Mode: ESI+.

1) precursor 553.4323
m=85.1013 i=269 C6H13+
m=87.0437 i=69 C4H7O2+
m=89.0599 i=999 C4H9O2+
m=90.0628 i=51
m=99.1181 i=203 C7H15+
m=113.1323 i=88 C8H17+
m=117.0931 i=49
m=127.1484 i=123 C9H19+
m=131.0706 i=37
m=133.0864 i=917 C6H13O3+
m=134.0902 i=61
m=141.1663 i=53
m=161.1187 i=39
m=177.1137 i=400 C8H17O4+
m=178.1190 i=41
m=180.9898 i=59
m=183.2117 i=160 C13H27+
m=184.2142 i=36
m=221.1399 i=58 C10H21O5+
m=239.1503 i=49 C10H23O6+
m=265.1664 i=54 C12H25O6+
m=271.2637 i=40
m=327.2022 i=62 C14H31O8+
m=371.2303 i=139 C16H35O9+
Interpretation: Likely formula C29H60O9 ([M+H]+, ion C29H61O9+). RT = 6.2 min.
Ranked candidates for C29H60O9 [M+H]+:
- CCCCCCCCCCCCCOCCOCCOCCOCCOCCOCCOCCOCCO (36%)
- CC(C)CCCCCCCCCCOCCOCCOCCOCCOCCOCCOCCOCCO (5%)
- other (59%)

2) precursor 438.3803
m=85.1013 i=157 C6H13+
m=89.0598 i=733
m=99.1162 i=62
m=102.0685 i=48
m=113.1310 i=75
m=124.0811 i=39
m=133.0864 i=796
m=134.0914 i=37
m=134.9861 i=74
m=152.9977 i=72
m=162.9801 i=82
m=177.1146 i=262
m=180.9914 i=175
m=183.2109 i=93 C13H27+
m=195.1225 i=92 C8H19O5+
m=199.0032 i=66
m=237.0556 i=79
m=239.1512 i=999 C10H23O6+
m=240.1575 i=50
m=293.1182 i=30
m=311.1211 i=35
m=349.1823 i=55
m=358.1310 i=39
m=377.3250 i=59
m=421.3524 i=473 C23H49O6+ (loss of NH3)
m=422.3536 i=98
m=423.3685 i=36
Interpretation: Likely formula C23H48O6 ([M+NH4]+, ion C23H52NO6+). RT = 6.2 min.
Ranked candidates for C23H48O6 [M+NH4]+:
- 2-[2-[2-[2-(2-tridecoxyethoxy)ethoxy]ethoxy]ethoxy]ethanol, CCCCCCCCCCCCCOCCOCCOCCOCCOCCO (30%)
- other (70%)

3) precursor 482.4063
m=85.1012 i=243 C6H13+
m=89.0601 i=999
m=90.0629 i=125
m=97.0989 i=32
m=99.1183 i=79 C7H15+
m=113.1335 i=118 C8H17+
m=125.1312 i=32
m=127.1484 i=104 C9H19+
m=133.0863 i=950
m=134.0902 i=51
m=141.1645 i=59 C10H21+
m=177.1134 i=477
m=183.2123 i=177 C13H27+
m=195.1247 i=112 C8H19O5+
m=219.0033 i=38
m=221.1389 i=90
m=227.2384 i=58 C15H31O+
m=239.1510 i=60 C10H23O6+
m=271.2600 i=104
m=274.1811 i=58
m=283.1772 i=957 C12H27O7+
m=284.1786 i=112
m=421.3618 i=45
m=465.3822 i=531 C25H53O7+ (loss of NH3)
m=466.3788 i=74 C24H52NO7+ (loss of CH4)
m=467.3829 i=38
m=482.4086 i=60 C25H56NO7+ precursor
Interpretation: Likely formula C25H52O7 ([M+NH4]+, ion C25H56NO7+). RT = 6.2 min.
Ranked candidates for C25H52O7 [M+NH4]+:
- CCCCCCCCCCCCCOCCOCCOCCOCCOCCOCCO (30%)
- CC(C)CCCCCCCCCCOCCOCCOCCOCCOCCOCCO (12%)
- other (58%)

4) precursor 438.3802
m=85.1013 i=156 C6H13+
m=89.0599 i=611
m=99.1182 i=113 C7H15+
m=106.9865 i=31
m=113.1338 i=70 C8H17+
m=127.1490 i=45 C9H19+
m=133.0876 i=667
m=134.9855 i=147
m=141.1676 i=36
m=152.9944 i=159
m=162.9785 i=134
m=177.1123 i=196
m=180.9928 i=315
m=183.2117 i=80 C13H27+
m=195.1242 i=127 C8H19O5+
m=237.0519 i=102
m=239.1505 i=999 C10H23O6+
m=240.1535 i=108
m=255.0600 i=39
m=271.2639 i=39
m=293.1167 i=35
m=311.1205 i=34
m=330.1028 i=106
m=367.1868 i=60
m=421.3054 i=44
m=421.3553 i=406 C23H49O6+ (loss of NH3)
m=422.3592 i=110
Interpretation: Likely formula C23H48O6 ([M+NH4]+, ion C23H52NO6+). Class: Organooxygen compounds. RT = 6.2 min.
Ranked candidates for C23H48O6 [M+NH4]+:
- 2-[2-[2-[2-(2-tridecoxyethoxy)ethoxy]ethoxy]ethoxy]ethanol, CCCCCCCCCCCCCOCCOCCOCCOCCOCCO (30%)
- other (70%)

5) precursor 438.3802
m=85.1009 i=164 C6H13+
m=89.0597 i=786
m=97.1033 i=74
m=99.1177 i=115 C7H15+
m=107.0715 i=64 C4H11O3+
m=113.1336 i=149 C8H17+
m=127.1479 i=76 C9H19+
m=133.0869 i=840
m=134.9843 i=79
m=151.0966 i=75 C6H15O4+
m=152.9966 i=150
m=162.9782 i=101
m=177.1120 i=273
m=180.9909 i=241
m=183.2117 i=111 C13H27+
m=195.1249 i=172 C8H19O5+
m=227.2350 i=57
m=237.0558 i=133
m=239.1503 i=999 C10H23O6+
m=240.1590 i=58
m=271.2694 i=70
m=293.1158 i=68
m=311.1318 i=53
m=367.1895 i=62
m=377.3325 i=77
m=421.3544 i=534 C23H49O6+ (loss of NH3)
m=422.3660 i=45
m=423.3575 i=56
Interpretation: Likely formula C23H48O6 ([M+NH4]+, ion C23H52NO6+). RT = 6.2 min.
Ranked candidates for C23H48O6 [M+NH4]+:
- 2-[2-[2-[2-(2-tridecoxyethoxy)ethoxy]ethoxy]ethoxy]ethanol, CCCCCCCCCCCCCOCCOCCOCCOCCOCCO (30%)
- other (70%)

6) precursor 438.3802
m=85.1010 i=225 C6H13+
m=87.0443 i=87 C4H7O2+
m=89.0599 i=999
m=99.1166 i=84 C7H15+
m=111.1149 i=44
m=113.1355 i=51
m=127.1496 i=76 C9H19+
m=133.0876 i=868
m=134.0910 i=96
m=134.9848 i=148
m=146.0930 i=41
m=151.0969 i=63 C6H15O4+
m=162.9816 i=137
m=177.1136 i=358
m=180.9883 i=158
m=183.2073 i=123
m=195.1241 i=53 C8H19O5+
m=199.0034 i=40
m=221.1392 i=57
m=230.1597 i=49
m=237.0541 i=44
m=239.1505 i=977 C10H23O6+
m=240.1530 i=139
m=271.2625 i=58
m=367.1867 i=53
m=421.3550 i=572 C23H49O6+ (loss of NH3)
m=422.3553 i=100
m=433.1767 i=39
Interpretation: Likely formula C23H48O6 ([M+NH4]+, ion C23H52NO6+). Class: Organooxygen compounds. RT = 6.2 min.
Ranked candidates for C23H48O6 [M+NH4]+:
- 2-[2-[2-[2-(2-tridecoxyethoxy)ethoxy]ethoxy]ethoxy]ethanol, CCCCCCCCCCCCCOCCOCCOCCOCCOCCO (30%)
- other (70%)

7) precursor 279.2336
m=79.0538 i=202 C6H7+
m=81.0698 i=999 C6H9+
m=83.0715 i=120
m=83.0863 i=148 C6H11+
m=95.0862 i=882 C7H11+
m=97.1016 i=136 C7H13+
m=109.1020 i=742 C8H13+
m=110.9832 i=171
m=123.0754 i=132
m=123.1158 i=529
m=124.1233 i=132
m=137.1327 i=167 C10H17+
m=145.1005 i=128
m=149.0251 i=167
m=151.1120 i=175 C10H15O+
m=151.1493 i=128 C11H19+
m=159.1316 i=124
m=165.0648 i=124
m=167.0913 i=202
m=182.1302 i=194
m=199.0188 i=136
m=201.0513 i=152
m=221.0765 i=132
m=251.0809 i=128
m=252.1684 i=148
m=257.0781 i=206
m=277.1526 i=152
m=279.2304 i=397 C18H31O2+ precursor
Interpretation: The ion is C18H31O2+. RT = 6.4 min

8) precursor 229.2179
m=81.0568 i=42
m=81.0707 i=108 C6H9+
m=83.0488 i=114 C5H7O+
m=83.0859 i=186 C6H11+
m=85.1006 i=540 C6H13+
m=87.0428 i=78
m=89.0602 i=298
m=95.0844 i=86
m=97.0640 i=89
m=97.1007 i=195 C7H13+
m=98.1059 i=72
m=101.0485 i=43
m=103.0775 i=287
m=104.0794 i=52
m=111.0812 i=54 C7H11O+
m=111.1153 i=57
m=117.0912 i=227 C6H13O2+
m=121.0875 i=105
m=121.1076 i=59
m=125.0988 i=65
m=131.1074 i=64 C7H15O2+ (loss of C7H14)
m=135.1125 i=52
m=139.1106 i=63
m=145.1263 i=71
m=149.1343 i=58 C11H17+ (loss of C3H12O2)
m=159.1398 i=62 C9H19O2+ (loss of C5H10)
m=209.1932 i=42
m=229.2182 i=999 C14H29O2+ precursor
Interpretation: The ion is C14H29O2+. RT = 6.5 min

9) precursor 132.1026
m=86.0970 i=999 C5H12N+ (loss of CH2O2)
m=115.9653 i=31
m=116.9757 i=53
m=132.1023 i=96 C6H14NO2+ precursor
Interpretation: Likely formula C6H13NO2 ([M+H]+, ion C6H14NO2+). Class: Carboxylic acids and derivatives. RT = 6.6 min.
Ranked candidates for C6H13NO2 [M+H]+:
- Isoleucine, CCC(C)C(N)C(=O)O (30%)
- Leucine, CC(C)CC(N)C(=O)O (5%)
- other (65%)

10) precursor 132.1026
m=77.0389 i=54
m=86.0731 i=63
m=86.0965 i=999 C5H12N+ (loss of CH2O2)
m=88.0035 i=77
m=100.0142 i=58
m=114.9576 i=49
m=128.9642 i=43
m=132.1014 i=387 C6H14NO2+ precursor
Interpretation: Likely formula C6H13NO2 ([M+H]+, ion C6H14NO2+). RT = 6.6 min.
Ranked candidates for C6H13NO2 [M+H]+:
- Isoleucine, CCC(C)C(N)C(=O)O (18%)
- Leucine, CC(C)CC(N)C(=O)O (5%)
- 2-(propylamino)propanoic acid, CCCNC(C)C(=O)O (4%)
- other (73%)

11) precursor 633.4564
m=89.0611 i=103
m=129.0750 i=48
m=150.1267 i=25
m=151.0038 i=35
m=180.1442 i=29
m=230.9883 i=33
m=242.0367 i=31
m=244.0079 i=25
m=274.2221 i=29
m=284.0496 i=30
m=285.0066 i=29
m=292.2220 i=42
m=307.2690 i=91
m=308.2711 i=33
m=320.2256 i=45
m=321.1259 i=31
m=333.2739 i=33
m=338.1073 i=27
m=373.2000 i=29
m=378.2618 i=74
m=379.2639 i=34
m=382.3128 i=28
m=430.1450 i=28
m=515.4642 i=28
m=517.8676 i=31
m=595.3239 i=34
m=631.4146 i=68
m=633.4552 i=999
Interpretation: Unassigned. RT = 6.8 min

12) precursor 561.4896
m=81.0704 i=774 C6H9+
m=83.0848 i=792
m=85.1031 i=402
m=93.0706 i=278 C7H9+
m=95.0870 i=739 C7H11+
m=97.1001 i=368
m=105.0712 i=301 C8H9+
m=107.0900 i=191
m=109.1022 i=377 C8H13+
m=111.1160 i=622
m=119.0837 i=218
m=123.1171 i=344 C9H15+
m=125.1321 i=214 C9H17+
m=126.1364 i=214
m=133.1034 i=308
m=137.0959 i=230 C9H13O+
m=137.1359 i=230
m=139.1492 i=296 C10H19+
m=147.1174 i=344 C11H15+
m=161.1330 i=397 C12H17+
m=163.1504 i=280
m=175.1547 i=255
m=179.1403 i=216
m=193.1595 i=356 C13H21O+
m=245.2268 i=834 C18H29+
m=263.2369 i=999 C18H31O+
m=307.2665 i=253 C20H35O2+
m=561.4871 i=797 C36H65O4+ precursor
Interpretation: The ion is C36H65O4+. RT = 6.9 min

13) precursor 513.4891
m=81.0688 i=86
m=83.0497 i=66 C5H7O+
m=83.0857 i=255 C6H11+
m=85.1011 i=237 C6H13+
m=89.0597 i=157
m=95.0853 i=362 C7H11+
m=96.0913 i=95
m=97.1009 i=243 C7H13+
m=101.0545 i=74
m=103.0816 i=75
m=109.1019 i=161 C8H13+
m=111.1183 i=80 C8H15+
m=119.0874 i=74
m=121.1041 i=234
m=123.1185 i=113 C9H15+
m=137.1324 i=106 C10H17+
m=167.1449 i=75 C11H19O+
m=177.1282 i=72 C12H17O+
m=239.2379 i=500 C16H31O+
m=240.2356 i=139
m=257.2508 i=999 C16H33O2+
m=258.2531 i=116
m=264.1720 i=85
m=267.1296 i=65
m=275.2590 i=365 C16H35O3+
m=326.2708 i=66
m=510.4337 i=80
m=511.2983 i=127
Interpretation: The ion is C32H65O4+. RT = 7.2 min

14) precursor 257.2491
m=81.0675 i=45
m=83.0493 i=119 C5H7O+
m=83.0853 i=163 C6H11+
m=85.1012 i=468 C6H13+
m=89.0595 i=490
m=95.0860 i=166 C7H11+
m=97.0670 i=85
m=97.0991 i=107
m=100.0445 i=50
m=101.0594 i=53 C5H9O2+
m=103.0752 i=314 C5H11O2+
m=107.0852 i=156 C8H11+
m=109.1029 i=81 C8H13+
m=117.0925 i=181 C6H13O2+
m=121.1041 i=94
m=125.0956 i=145
m=141.1289 i=65 C9H17O+
m=149.1397 i=85
m=157.1274 i=48
m=159.1369 i=58
m=167.1411 i=73
m=177.1577 i=49
m=191.1630 i=47
m=201.1840 i=49
m=205.1793 i=69
m=219.2228 i=92
m=234.2234 i=53
m=257.2490 i=999 C16H33O2+ precursor
Interpretation: The ion is C16H33O2+. Possibly formed in the source. RT = 7.2 min

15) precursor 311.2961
m=79.0535 i=123
m=81.0692 i=306 C6H9+
m=83.0865 i=282 C6H11+
m=85.1030 i=201
m=93.0701 i=167 C7H9+
m=95.0858 i=487 C7H11+
m=97.0673 i=140
m=97.1017 i=491 C7H13+
m=107.0855 i=173 C8H11+
m=109.1011 i=217 C8H13+
m=111.0804 i=120 C7H11O+
m=111.1168 i=409 C8H15+
m=121.1040 i=424
m=125.1332 i=115 C9H17+
m=135.1174 i=308 C10H15+
m=137.1324 i=126 C10H17+
m=149.0619 i=109
m=149.1338 i=344 C11H17+
m=151.1501 i=160
m=163.1482 i=257 C12H19+
m=167.1447 i=97 C11H19O+
m=177.1652 i=123
m=195.1797 i=117
m=247.2438 i=999 C18H31+ (loss of C2H8O2)
m=248.2459 i=160
m=265.2534 i=533 C18H33O+ (loss of C2H6O)
m=309.1325 i=104
m=311.2990 i=206 C20H39O2+ precursor
Interpretation: Likely formula C20H38O2 ([M+H]+, ion C20H39O2+). RT = 7.3 min

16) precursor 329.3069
m=79.0528 i=143
m=81.0696 i=256 C6H9+
m=83.0865 i=266 C6H11+
m=85.0640 i=98
m=93.0679 i=160
m=95.0850 i=120 C7H11+
m=97.0659 i=107 C6H9O+
m=97.1018 i=184 C7H13+
m=101.0649 i=108
m=107.0835 i=88
m=109.1013 i=204 C8H13+
m=111.1172 i=158 C8H15+
m=121.1021 i=311 C9H13+
m=125.0966 i=293 C8H13O+
m=135.1192 i=171
m=137.1342 i=114 C10H17+
m=149.0607 i=139
m=149.1350 i=175
m=151.1478 i=145 C11H19+
m=153.1268 i=87
m=181.1616 i=155
m=247.2446 i=999 C18H31+ (loss of C2H10O3)
m=248.2423 i=91
m=249.2502 i=92
m=263.8956 i=149
m=265.2514 i=350
m=266.2544 i=103
m=311.2999 i=145
Interpretation: Likely formula C20H40O3 ([M+H]+, ion C20H41O3+). RT = 7.3 min.
Ranked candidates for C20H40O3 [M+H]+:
- ethyl 12-hydroxyoctadecanoate, CCCCCCC(O)CCCCCCCCCCC(=O)OCC (6%)
- ethyl 10-hydroxyoctadecanoate, CCCCCCCCC(O)CCCCCCCCC(=O)OCC (6%)
- ethyl 9-hydroxyoctadecanoate, CCCCCCCCCC(O)CCCCCCCC(=O)OCC (4%)
- ethyl 7-hydroxyoctadecanoate, CCCCCCCCCCCC(O)CCCCCC(=O)OCC (3%)
- other (81%)

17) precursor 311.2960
m=81.0702 i=244 C6H9+
m=83.0857 i=340 C6H11+
m=85.1017 i=163 C6H13+
m=93.0701 i=169 C7H9+
m=95.0853 i=334 C7H11+
m=97.0659 i=147 C6H9O+
m=97.0997 i=246
m=98.1057 i=106
m=107.0855 i=146 C8H11+
m=109.1009 i=247 C8H13+
m=111.1173 i=278 C8H15+
m=121.1011 i=295 C9H13+
m=123.1173 i=336 C9H15+
m=125.0956 i=166
m=129.0956 i=102
m=135.1171 i=361 C10H15+
m=137.1331 i=145 C10H17+
m=139.1124 i=115 C9H15O+
m=149.0583 i=106
m=149.1340 i=204 C11H17+
m=151.1475 i=148
m=167.1435 i=121 C11H19O+
m=167.1798 i=105 C12H23+
m=177.1624 i=116
m=191.1816 i=183
m=247.2437 i=999 C18H31+ (loss of C2H8O2)
m=248.2516 i=216
m=265.2565 i=457
Interpretation: Likely formula C20H38O2 ([M+H]+, ion C20H39O2+). RT = 7.3 min

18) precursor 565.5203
m=81.0696 i=87 C6H9+
m=83.0856 i=142 C6H11+
m=85.1007 i=101 C6H13+
m=95.0869 i=74 C7H11+
m=97.0651 i=95 C6H9O+
m=97.1002 i=84
m=105.0712 i=70 C8H9+
m=109.1008 i=110 C8H13+
m=111.1166 i=89 C8H15+
m=115.0780 i=81
m=121.1043 i=107
m=123.1173 i=74 C9H15+
m=125.0988 i=101
m=135.1144 i=101
m=143.1115 i=75
m=149.1330 i=124 C11H17+
m=153.1293 i=78 C10H17O+
m=163.1475 i=88
m=167.1442 i=163 C11H19O+
m=213.1871 i=80 C13H25O2+
m=247.2449 i=286 C18H31+
m=265.2545 i=999 C18H33O+
m=266.2583 i=93
m=282.2799 i=97
m=283.2648 i=212 C18H35O2+
m=309.2801 i=143 C20H37O2+
m=310.3080 i=115
m=529.4952 i=147
Interpretation: The ion is C36H69O4+. RT = 7.3 min

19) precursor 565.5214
m=83.0859 i=87 C6H11+
m=85.1011 i=80 C6H13+
m=95.0802 i=101
m=98.1053 i=107
m=109.1021 i=114 C8H13+
m=121.1028 i=143 C9H13+
m=135.1176 i=114 C10H15+
m=137.1343 i=108 C10H17+
m=143.1062 i=147
m=149.1360 i=183
m=153.1283 i=149 C10H17O+
m=157.1256 i=227
m=163.1460 i=102
m=177.0992 i=87
m=177.1626 i=149
m=191.1805 i=129 C14H23+
m=195.1738 i=110
m=235.1307 i=92
m=247.2460 i=180
m=265.2559 i=999 C18H33O+
m=266.2495 i=176
m=283.2660 i=165 C18H35O2+
m=299.3031 i=116
m=309.2791 i=159 C20H37O2+
m=310.3174 i=180
m=395.0059 i=93
m=529.4953 i=105
m=547.4969 i=81
Interpretation: The ion is C36H69O4+. Class: Fatty Acyls. RT = 7.4 min

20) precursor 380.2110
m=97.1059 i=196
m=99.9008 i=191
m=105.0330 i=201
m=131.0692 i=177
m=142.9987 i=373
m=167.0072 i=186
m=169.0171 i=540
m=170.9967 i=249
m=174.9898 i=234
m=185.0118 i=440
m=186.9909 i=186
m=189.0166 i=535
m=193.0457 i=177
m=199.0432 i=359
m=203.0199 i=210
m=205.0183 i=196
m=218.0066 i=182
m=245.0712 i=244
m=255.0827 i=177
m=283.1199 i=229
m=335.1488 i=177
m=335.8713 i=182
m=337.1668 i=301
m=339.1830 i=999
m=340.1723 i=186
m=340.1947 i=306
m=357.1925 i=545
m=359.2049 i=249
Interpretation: Unassigned. RT = 7.4 min

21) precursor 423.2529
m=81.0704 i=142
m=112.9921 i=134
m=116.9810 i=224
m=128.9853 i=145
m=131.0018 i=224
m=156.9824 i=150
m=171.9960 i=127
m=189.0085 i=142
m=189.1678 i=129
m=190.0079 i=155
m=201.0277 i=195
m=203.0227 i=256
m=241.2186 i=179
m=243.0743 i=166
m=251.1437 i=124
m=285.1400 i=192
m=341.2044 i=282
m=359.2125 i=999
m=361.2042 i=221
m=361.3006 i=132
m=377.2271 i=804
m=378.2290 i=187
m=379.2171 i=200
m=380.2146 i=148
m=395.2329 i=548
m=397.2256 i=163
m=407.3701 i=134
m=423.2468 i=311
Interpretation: No confident match or formula. RT = 7.9 min

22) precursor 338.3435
m=81.0701 i=65 C6H9+
m=83.0857 i=113 C6H11+
m=84.0877 i=60
m=85.1032 i=85
m=93.0706 i=131 C7H9+
m=95.0843 i=122
m=97.0685 i=54
m=97.1007 i=179 C7H13+
m=100.0774 i=148 C5H10NO+
m=109.1027 i=99 C8H13+
m=111.0801 i=99 C7H11O+
m=111.1188 i=144
m=114.0930 i=138 C6H12NO+
m=121.1017 i=67 C9H13+
m=128.1067 i=60 C7H14NO+
m=149.1297 i=51
m=153.1286 i=62 C10H17O+
m=156.1384 i=67 C9H18NO+
m=170.1536 i=61
m=177.1710 i=70
m=212.2035 i=85 C13H26NO+
m=226.2153 i=83
m=240.2329 i=71 C15H30NO+ (loss of C7H14)
m=268.2554 i=55
m=303.3071 i=318 C22H39+ (loss of H2O + NH3)
m=321.2852 i=64
m=321.3189 i=258 C22H41O+ (loss of NH3)
m=338.3450 i=999 C22H44NO+ precursor
Interpretation: Likely formula C22H43NO ([M+H]+, ion C22H44NO+). Class: Fatty Acyls. RT = 8.1 min

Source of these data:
Source: Homo sapiens
MS platform: maXis
Study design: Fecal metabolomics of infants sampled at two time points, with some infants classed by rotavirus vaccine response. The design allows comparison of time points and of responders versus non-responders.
Clinical group: rotavirus vaccine non-responder
Recent antibiotic use: <1 month
Extract: ethanol extraction
Material: stool
Title: CMI - UVA Fecal Metabolomics 10.11.2018
